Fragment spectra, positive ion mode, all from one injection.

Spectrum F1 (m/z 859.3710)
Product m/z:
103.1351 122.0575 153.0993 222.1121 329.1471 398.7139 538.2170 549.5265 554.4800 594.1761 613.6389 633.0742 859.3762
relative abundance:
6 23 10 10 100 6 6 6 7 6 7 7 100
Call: Not annotated. Eluted at 118 s.

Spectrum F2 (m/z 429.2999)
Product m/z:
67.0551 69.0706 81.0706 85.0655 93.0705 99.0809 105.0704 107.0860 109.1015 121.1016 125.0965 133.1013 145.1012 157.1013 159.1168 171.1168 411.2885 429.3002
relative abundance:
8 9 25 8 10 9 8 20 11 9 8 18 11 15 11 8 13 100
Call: The ion is C27H41O4+. (p = 1.00). Eluted at 118 s.
Peak assignments: 67.0551 C5H7+; 69.0706 C5H9+; 81.0706 C6H9+; 85.0655 C5H9O+; 93.0705 C7H9+; 99.0809 C6H11O+; 105.0704 C8H9+; 107.0860 C8H11+; 109.1015 C8H13+; 121.1016 C9H13+; 125.0965 C8H13O+; 133.1013 C10H13+; 145.1012 C11H13+; 157.1013 C12H13+; 159.1168 C12H15+; 171.1168 C13H15+; 411.2885 C27H39O3+ (H2O lost); 429.3002 C27H41O4+ precursor

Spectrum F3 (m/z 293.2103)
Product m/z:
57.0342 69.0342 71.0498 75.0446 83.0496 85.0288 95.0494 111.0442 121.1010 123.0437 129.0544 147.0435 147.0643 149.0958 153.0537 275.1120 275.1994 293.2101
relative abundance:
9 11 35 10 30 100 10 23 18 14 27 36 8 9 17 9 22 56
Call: The ion is C18H29O3+. (p = 0.96). Eluted at 121 s.
Peak assignments: 57.0342 C3H5O+; 69.0342 C4H5O+; 71.0498 C4H7O+; 75.0446 C3H7O2+; 83.0496 C5H7O+; 85.0288 C4H5O2+; 95.0494 C6H7O+; 111.0442 C6H7O2+; 121.1010 C9H13+; 123.0437 C7H7O2+; 129.0544 C6H9O3+; 147.0435 C9H7O2+; 149.0958 C10H13O+; 293.2101 C18H29O3+ precursor

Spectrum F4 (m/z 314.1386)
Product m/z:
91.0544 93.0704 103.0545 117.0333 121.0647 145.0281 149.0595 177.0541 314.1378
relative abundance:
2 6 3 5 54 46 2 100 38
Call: Neutral formula C18H19NO4 ([M+H]+); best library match feruloyltyramine, SMILES COc1cc(C=CC(=O)NCCc2ccc(O)cc2)ccc1O. Compound class: Phenols. Eluted at 120 s.
Peak assignments: 91.0544 C7H7+ benzyl/tropylium; 93.0704 C7H9+; 103.0545 C8H7+; 117.0333 C8H5O+; 121.0647 C8H9O+ (piece *CCc1ccc(O)cc1); 145.0281 C9H5O2+; 149.0595 C9H9O2+ (piece *C=Cc1ccc(O)c(OC)c1); 177.0541 C10H9O3+ feruloyl acylium; 314.1378 C18H20NO4+ precursor

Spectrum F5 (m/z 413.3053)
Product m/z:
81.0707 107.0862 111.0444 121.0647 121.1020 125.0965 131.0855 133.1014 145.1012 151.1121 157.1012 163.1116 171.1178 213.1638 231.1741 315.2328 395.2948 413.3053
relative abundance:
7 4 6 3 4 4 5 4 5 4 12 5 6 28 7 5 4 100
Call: The ion is C27H41O3+. (p = 1.00). Eluted at 125 s.
Peak assignments: 81.0707 C6H9+; 107.0862 C8H11+; 111.0444 C6H7O2+; 121.0647 C8H9O+; 121.1020 C9H13+; 125.0965 C8H13O+; 131.0855 C10H11+; 133.1014 C10H13+; 145.1012 C11H13+; 151.1121 C10H15O+; 157.1012 C12H13+; 163.1116 C11H15O+; 171.1178 C13H15+; 213.1638 C16H21+; 231.1741 C16H23O+; 315.2328 C21H31O2+ (C6H10O lost); 395.2948 C27H39O2+ (H2O lost); 413.3053 C27H41O3+ precursor

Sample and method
Species: Solanum tuberosum
Acquired on: Orbitrap
Extract: methanol with 1% acetic acid
Material: tuber skin (periderm)
Repository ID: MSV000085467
